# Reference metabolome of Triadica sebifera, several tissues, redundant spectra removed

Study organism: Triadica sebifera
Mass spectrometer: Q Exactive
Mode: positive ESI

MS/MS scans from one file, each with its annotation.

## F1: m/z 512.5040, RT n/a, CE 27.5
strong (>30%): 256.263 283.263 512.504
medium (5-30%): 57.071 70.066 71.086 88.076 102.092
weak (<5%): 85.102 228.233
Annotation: The ion is C32H66NO3+.
Annotated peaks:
m/z 57.071 C4H9+
m/z 70.066 C4H8N+
m/z 71.086 C5H11+
m/z 85.102 C6H13+
m/z 88.076 C4H10NO+
m/z 102.092 C5H12NO+
m/z 228.233 C14H30NO+
m/z 256.263 C16H34NO+
m/z 283.263 C18H35O2+
m/z 512.504 C32H66NO3+ (precursor)

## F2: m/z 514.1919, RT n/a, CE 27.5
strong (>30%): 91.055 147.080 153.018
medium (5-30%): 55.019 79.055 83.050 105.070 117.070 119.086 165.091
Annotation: C23H32NO12+; most likely C23H28O12 as [M+NH4]+. No structure assigned.
Annotated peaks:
m/z 55.019 C3H3O+
m/z 79.055 C6H7+
m/z 83.050 C5H7O+
m/z 91.055 C7H7+
m/z 105.070 C8H9+
m/z 117.070 C9H9+
m/z 119.086 C9H11+
m/z 147.080 C10H11O+
m/z 153.018 C7H5O4+
m/z 165.091 C10H13O2+

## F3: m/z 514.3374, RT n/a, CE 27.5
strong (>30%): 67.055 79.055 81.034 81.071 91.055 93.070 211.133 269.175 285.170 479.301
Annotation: C27H48NO8+; most likely C27H44O8 as [M+NH4]+. No structure assigned.
Annotated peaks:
m/z 67.055 C5H7+
m/z 79.055 C6H7+
m/z 81.034 C5H5O+
m/z 81.071 C6H9+
m/z 91.055 C7H7+
m/z 93.070 C7H9+
m/z 211.133 C12H19O3+
m/z 269.175 C15H25O4+
m/z 285.170 C15H25O5+
m/z 479.301 C27H43O7+ (loss of H2O + NH3)

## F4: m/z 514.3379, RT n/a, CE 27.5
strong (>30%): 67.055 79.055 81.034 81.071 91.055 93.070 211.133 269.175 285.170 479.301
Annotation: C27H48NO8+; most likely C27H44O8 as [M+NH4]+. No structure assigned.
Annotated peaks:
m/z 67.055 C5H7+
m/z 79.055 C6H7+
m/z 81.034 C5H5O+
m/z 81.071 C6H9+
m/z 91.055 C7H7+
m/z 93.070 C7H9+
m/z 211.133 C12H19O3+
m/z 269.175 C15H25O4+
m/z 285.170 C15H25O5+
m/z 479.301 C27H43O7+ (loss of H2O + NH3)

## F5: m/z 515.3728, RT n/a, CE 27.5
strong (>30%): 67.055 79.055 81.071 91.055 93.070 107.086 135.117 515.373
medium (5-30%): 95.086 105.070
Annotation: The ion is C32H51O5+.
Annotated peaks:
m/z 67.055 C5H7+
m/z 79.055 C6H7+
m/z 81.071 C6H9+
m/z 91.055 C7H7+
m/z 93.070 C7H9+
m/z 95.086 C7H11+
m/z 105.070 C8H9+
m/z 107.086 C8H11+
m/z 135.117 C10H15+
m/z 515.373 C32H51O5+ (precursor)

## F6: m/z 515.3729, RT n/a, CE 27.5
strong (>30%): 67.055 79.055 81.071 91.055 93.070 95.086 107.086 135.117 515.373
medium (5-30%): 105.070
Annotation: The ion is C32H51O5+.
Annotated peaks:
m/z 67.055 C5H7+
m/z 79.055 C6H7+
m/z 81.071 C6H9+
m/z 91.055 C7H7+
m/z 93.070 C7H9+
m/z 95.086 C7H11+
m/z 105.070 C8H9+
m/z 107.086 C8H11+
m/z 135.117 C10H15+
m/z 515.373 C32H51O5+ (precursor)

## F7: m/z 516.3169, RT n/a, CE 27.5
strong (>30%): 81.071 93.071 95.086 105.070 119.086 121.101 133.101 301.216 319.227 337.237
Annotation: C26H46NO9+; most likely C26H42O9 as [M+NH4]+. No structure assigned.
Annotated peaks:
m/z 81.071 C6H9+
m/z 93.071 C7H9+
m/z 95.086 C7H11+
m/z 105.070 C8H9+
m/z 119.086 C9H11+
m/z 121.101 C9H13+
m/z 133.101 C10H13+
m/z 319.227 C20H31O3+
m/z 337.237 C20H33O4+

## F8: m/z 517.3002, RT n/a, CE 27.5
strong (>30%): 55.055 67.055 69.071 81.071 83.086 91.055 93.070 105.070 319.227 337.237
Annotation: The ion is C26H45O10+.
Annotated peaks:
m/z 55.055 C4H7+
m/z 67.055 C5H7+
m/z 69.071 C5H9+
m/z 81.071 C6H9+
m/z 83.086 C6H11+
m/z 91.055 C7H7+
m/z 93.070 C7H9+
m/z 105.070 C8H9+
m/z 319.227 C20H31O3+
m/z 337.237 C20H33O4+

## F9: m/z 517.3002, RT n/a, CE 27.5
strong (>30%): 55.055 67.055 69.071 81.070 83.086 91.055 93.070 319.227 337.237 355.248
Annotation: The ion is C26H45O10+.
Annotated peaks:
m/z 55.055 C4H7+
m/z 67.055 C5H7+
m/z 69.071 C5H9+
m/z 81.070 C6H9+
m/z 83.086 C6H11+
m/z 91.055 C7H7+
m/z 93.070 C7H9+
m/z 319.227 C20H31O3+
m/z 337.237 C20H33O4+
m/z 355.248 C20H35O5+

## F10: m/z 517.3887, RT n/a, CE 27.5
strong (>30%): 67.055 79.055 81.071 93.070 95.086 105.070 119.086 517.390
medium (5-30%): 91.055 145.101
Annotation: The ion is C32H53O5+.
Annotated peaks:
m/z 67.055 C5H7+
m/z 79.055 C6H7+
m/z 81.071 C6H9+
m/z 91.055 C7H7+
m/z 93.070 C7H9+
m/z 95.086 C7H11+
m/z 105.070 C8H9+
m/z 119.086 C9H11+
m/z 145.101 C11H13+
m/z 517.390 C32H53O5+ (precursor)

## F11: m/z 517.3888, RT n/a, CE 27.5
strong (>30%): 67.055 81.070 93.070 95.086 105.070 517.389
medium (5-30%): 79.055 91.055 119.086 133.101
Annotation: The ion is C32H53O5+.
Annotated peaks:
m/z 67.055 C5H7+
m/z 79.055 C6H7+
m/z 81.070 C6H9+
m/z 91.055 C7H7+
m/z 93.070 C7H9+
m/z 95.086 C7H11+
m/z 105.070 C8H9+
m/z 119.086 C9H11+
m/z 133.101 C10H13+
m/z 517.389 C32H53O5+ (precursor)

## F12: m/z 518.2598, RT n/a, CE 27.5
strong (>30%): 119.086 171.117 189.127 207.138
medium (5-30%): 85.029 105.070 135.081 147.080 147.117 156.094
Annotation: C24H40NO11+; most likely C24H36O11 as [M+NH4]+. No structure assigned.
Annotated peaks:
m/z 85.029 C4H5O2+
m/z 105.070 C8H9+
m/z 119.086 C9H11+
m/z 135.081 C9H11O+
m/z 147.080 C10H11O+
m/z 147.117 C11H15+
m/z 156.094 C12H12+•
m/z 171.117 C13H15+
m/z 189.127 C13H17O+
m/z 207.138 C13H19O2+

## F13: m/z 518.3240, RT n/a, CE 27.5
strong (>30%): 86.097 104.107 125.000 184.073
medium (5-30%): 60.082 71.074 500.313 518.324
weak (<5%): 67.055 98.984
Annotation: [M+H]+ of LPC 18:3, C26H48NO7P (rule-based lipid annotation).
Annotated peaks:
m/z 60.082 C3H10N+
m/z 86.097 C5H12N+
m/z 98.984 H4O4P+
m/z 104.107 C5H14NO+
m/z 125.000 C2H6O4P+
m/z 184.073 C5H15NO4P+
m/z 500.313 C26H47NO6P+ (loss of H2O)
m/z 518.324 C26H49NO7P+ (precursor)

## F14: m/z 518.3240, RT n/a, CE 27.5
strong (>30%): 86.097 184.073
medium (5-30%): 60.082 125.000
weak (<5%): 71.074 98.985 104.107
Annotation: Fragments are those of a lysophosphatidylcholine. Mass fits LPC 18:3, C26H48NO7P, as [M+H]+.
Annotated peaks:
m/z 60.082 C3H10N+
m/z 86.097 C5H12N+
m/z 125.000 C2H6O4P+
m/z 184.073 C5H15NO4P+

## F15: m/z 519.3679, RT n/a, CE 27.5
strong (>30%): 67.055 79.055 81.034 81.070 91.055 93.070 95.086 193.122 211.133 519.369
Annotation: The ion is C31H51O6+.
Annotated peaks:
m/z 67.055 C5H7+
m/z 79.055 C6H7+
m/z 81.034 C5H5O+
m/z 81.070 C6H9+
m/z 91.055 C7H7+
m/z 93.070 C7H9+
m/z 95.086 C7H11+
m/z 193.122 C12H17O2+
m/z 211.133 C12H19O3+
m/z 519.369 C31H51O6+ (precursor)

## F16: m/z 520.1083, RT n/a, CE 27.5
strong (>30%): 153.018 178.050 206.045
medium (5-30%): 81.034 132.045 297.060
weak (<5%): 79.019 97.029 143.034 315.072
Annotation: The ion is C23H22NO13+.
Annotated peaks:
m/z 81.034 C5H5O+
m/z 132.045 C8H6NO+
m/z 153.018 C7H5O4+
m/z 178.050 C9H8NO3+
m/z 206.045 C10H8NO4+
m/z 297.060 C13H13O8+

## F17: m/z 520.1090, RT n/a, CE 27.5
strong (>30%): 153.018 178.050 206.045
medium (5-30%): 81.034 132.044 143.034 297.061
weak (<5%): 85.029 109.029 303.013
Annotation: C23H22NO13+; most likely C23H21NO13 as [M+H]+. No structure assigned.
Annotated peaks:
m/z 81.034 C5H5O+
m/z 85.029 C4H5O2+
m/z 132.044 C8H6NO+
m/z 143.034 C6H7O4+
m/z 153.018 C7H5O4+
m/z 178.050 C9H8NO3+
m/z 206.045 C10H8NO4+
m/z 297.061 C13H13O8+

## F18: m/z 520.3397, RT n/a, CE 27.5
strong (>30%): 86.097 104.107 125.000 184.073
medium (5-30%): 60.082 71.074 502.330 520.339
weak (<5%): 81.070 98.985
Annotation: lysophosphatidylcholine; LPC 18:2; C26H50NO7P; [M+H]+.
Annotated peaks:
m/z 60.082 C3H10N+
m/z 86.097 C5H12N+
m/z 98.985 H4O4P+
m/z 104.107 C5H14NO+
m/z 125.000 C2H6O4P+
m/z 184.073 C5H15NO4P+
m/z 502.330 C26H49NO6P+ (loss of H2O)
m/z 520.339 C26H51NO7P+ (precursor)

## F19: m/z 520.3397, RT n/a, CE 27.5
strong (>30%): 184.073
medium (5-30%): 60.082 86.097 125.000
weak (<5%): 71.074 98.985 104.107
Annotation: LPC 18:2, C26H50NO7P, [M+H]+; lysophosphatidylcholine by its class-specific fragments. Double-bond position and branching are not determined.
Annotated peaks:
m/z 60.082 C3H10N+
m/z 86.097 C5H12N+
m/z 125.000 C2H6O4P+
m/z 184.073 C5H15NO4P+

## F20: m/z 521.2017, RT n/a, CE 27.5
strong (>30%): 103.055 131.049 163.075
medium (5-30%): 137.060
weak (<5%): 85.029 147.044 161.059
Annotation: The ion is C26H33O11+.
Annotated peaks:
m/z 103.055 C8H7+
m/z 131.049 C9H7O+
m/z 137.060 C8H9O2+
m/z 163.075 C10H11O2+

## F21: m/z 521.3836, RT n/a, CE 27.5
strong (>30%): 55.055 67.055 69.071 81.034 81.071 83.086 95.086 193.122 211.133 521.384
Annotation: The ion is C31H53O6+.
Annotated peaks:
m/z 55.055 C4H7+
m/z 67.055 C5H7+
m/z 69.071 C5H9+
m/z 81.034 C5H5O+
m/z 81.071 C6H9+
m/z 83.086 C6H11+
m/z 95.086 C7H11+
m/z 193.122 C12H17O2+
m/z 211.133 C12H19O3+
m/z 521.384 C31H53O6+ (precursor)

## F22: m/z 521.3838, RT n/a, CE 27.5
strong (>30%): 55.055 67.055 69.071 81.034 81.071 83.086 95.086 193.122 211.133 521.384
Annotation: The ion is C31H53O6+.
Annotated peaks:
m/z 55.055 C4H7+
m/z 67.055 C5H7+
m/z 69.071 C5H9+
m/z 81.034 C5H5O+
m/z 81.071 C6H9+
m/z 83.086 C6H11+
m/z 95.086 C7H11+
m/z 193.122 C12H17O2+
m/z 211.133 C12H19O3+
m/z 521.384 C31H53O6+ (precursor)

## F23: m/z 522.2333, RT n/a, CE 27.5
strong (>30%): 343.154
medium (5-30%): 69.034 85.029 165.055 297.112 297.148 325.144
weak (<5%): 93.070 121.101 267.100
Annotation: C26H36NO10+; most likely C26H32O10 as [M+NH4]+. No structure assigned.
Annotated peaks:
m/z 69.034 C4H5O+
m/z 85.029 C4H5O2+
m/z 93.070 C7H9+
m/z 121.101 C9H13+
m/z 165.055 C9H9O3+
m/z 297.112 C18H17O4+
m/z 297.148 C19H21O3+
m/z 325.144 C20H21O4+
m/z 343.154 C20H23O5+
Structure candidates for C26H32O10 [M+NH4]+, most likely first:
COc1ccc(-c2cc3cc(CCCOC4OC(CO)C(O)C(O)C4O)cc(OC)c3o2)cc1OC, p=0.41
Tripterycoside C, CC(C)c1cc2c(c(OC3OC(CO)C(O)C(O)C3O)c1O)C1(C)CCC3=C(COC3=O)C1CC2=O, p=0.05
something else, p=0.54

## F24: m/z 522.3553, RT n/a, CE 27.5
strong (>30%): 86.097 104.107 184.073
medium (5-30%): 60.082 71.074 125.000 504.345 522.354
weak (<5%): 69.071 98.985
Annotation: Level 3: LPC 18:1 | C26H52NO7P | [M+H]+.
Annotated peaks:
m/z 60.082 C3H10N+
m/z 86.097 C5H12N+
m/z 104.107 C5H14NO+
m/z 125.000 C2H6O4P+
m/z 184.073 C5H15NO4P+
m/z 504.345 C26H51NO6P+ (loss of H2O)
m/z 522.354 C26H53NO7P+ (precursor)

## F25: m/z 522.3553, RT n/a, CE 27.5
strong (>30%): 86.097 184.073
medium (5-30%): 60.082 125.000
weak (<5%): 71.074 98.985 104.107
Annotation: [M+H]+ of LPC 18:1, C26H52NO7P (rule-based lipid annotation).
Annotated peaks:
m/z 60.082 C3H10N+
m/z 86.097 C5H12N+
m/z 125.000 C2H6O4P+
m/z 184.073 C5H15NO4P+

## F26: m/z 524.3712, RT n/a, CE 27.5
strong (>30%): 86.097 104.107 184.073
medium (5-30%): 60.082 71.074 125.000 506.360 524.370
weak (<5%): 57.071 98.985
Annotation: [M+H]+ of LPC 18:0, C26H54NO7P (rule-based lipid annotation).
Annotated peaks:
m/z 60.082 C3H10N+
m/z 86.097 C5H12N+
m/z 98.985 H4O4P+
m/z 104.107 C5H14NO+
m/z 125.000 C2H6O4P+
m/z 184.073 C5H15NO4P+
m/z 506.360 C26H53NO6P+ (loss of H2O)
m/z 524.370 C26H55NO7P+ (precursor)

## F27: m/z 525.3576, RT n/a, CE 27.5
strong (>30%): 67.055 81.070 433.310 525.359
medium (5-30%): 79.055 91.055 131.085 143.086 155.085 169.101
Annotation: The ion is C33H49O5+.
Annotated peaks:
m/z 67.055 C5H7+
m/z 79.055 C6H7+
m/z 81.070 C6H9+
m/z 91.055 C7H7+
m/z 131.085 C10H11+
m/z 143.086 C11H11+
m/z 155.085 C12H11+
m/z 169.101 C13H13+
m/z 433.310 C30H41O2+ (loss of C3H8O3)
m/z 525.359 C33H49O5+ (precursor)

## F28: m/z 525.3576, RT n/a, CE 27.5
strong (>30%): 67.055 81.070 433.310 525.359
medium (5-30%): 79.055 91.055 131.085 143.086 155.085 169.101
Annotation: The ion is C33H49O5+.
Annotated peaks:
m/z 67.055 C5H7+
m/z 79.055 C6H7+
m/z 81.070 C6H9+
m/z 91.055 C7H7+
m/z 131.085 C10H11+
m/z 143.086 C11H11+
m/z 155.085 C12H11+
m/z 169.101 C13H13+
m/z 433.310 C30H41O2+ (loss of C3H8O3)
m/z 525.359 C33H49O5+ (precursor)

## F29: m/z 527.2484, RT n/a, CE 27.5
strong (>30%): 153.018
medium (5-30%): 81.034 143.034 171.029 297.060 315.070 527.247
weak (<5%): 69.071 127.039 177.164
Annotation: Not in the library, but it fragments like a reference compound (CC1=CC(=O)CC(C)(C)C1CCC(C)OC1OC(COC(=O)c2cc(O)c(O)c(O)c2)C(O)C(O)C1O) offset by +2.0157 = +H2. Likely C26H38O11, observed as [M+H]+. The link is tentative.
Annotated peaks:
m/z 69.071 C5H9+
m/z 81.034 C5H5O+
m/z 127.039 C6H7O3+
m/z 143.034 C6H7O4+
m/z 153.018 C7H5O4+
m/z 171.029 C7H7O5+
m/z 177.164 C13H21+
m/z 527.247 C26H39O11+ (precursor)

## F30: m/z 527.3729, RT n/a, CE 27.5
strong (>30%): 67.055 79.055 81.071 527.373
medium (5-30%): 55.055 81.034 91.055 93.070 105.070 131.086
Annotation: The ion is C33H51O5+.
Annotated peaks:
m/z 55.055 C4H7+
m/z 67.055 C5H7+
m/z 79.055 C6H7+
m/z 81.034 C5H5O+
m/z 81.071 C6H9+
m/z 91.055 C7H7+
m/z 93.070 C7H9+
m/z 105.070 C8H9+
m/z 131.086 C10H11+
m/z 527.373 C33H51O5+ (precursor)
